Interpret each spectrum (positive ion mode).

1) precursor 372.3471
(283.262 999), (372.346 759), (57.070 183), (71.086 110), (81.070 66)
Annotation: The ion is C22H46NO3+. Confidence 0.98. Observed at 7.4 min.
Fragment ions: 372.346: C22H46NO3+ (precursor); 283.262: C18H35O2+ loss of C4H11NO; 81.070: C6H9+; 71.086: C5H11+; 57.070: C4H9+

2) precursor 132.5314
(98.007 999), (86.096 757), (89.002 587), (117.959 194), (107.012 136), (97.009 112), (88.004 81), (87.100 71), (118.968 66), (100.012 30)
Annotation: Unassigned. Observed at 7.5 min.

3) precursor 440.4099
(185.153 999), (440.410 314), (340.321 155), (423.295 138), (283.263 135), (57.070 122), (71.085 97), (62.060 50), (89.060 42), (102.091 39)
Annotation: Best ion formula, uncertain: C27H54NO3+. Confidence 0.79. Observed at 7.6 min.
Fragment ions: 440.410: C27H54NO3+ (precursor); 340.321: C21H42NO2+ loss of C6H12O; 283.263: C18H35O2+ loss of C9H19NO; 185.153: C11H21O2+; 71.085: C5H11+; 62.060: C2H8NO+; 57.070: C4H9+

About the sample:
Species: Pseudomonas aeruginosa
Instrument: Q Exactive
Health: cystic fibrosis clinical isolate
Strain: isolate VVP6
Medium: Lysogeny Broth (LB)
Extract: ethanol
Material: culture
Study: P aeruginosa specialized metabolome
Accession: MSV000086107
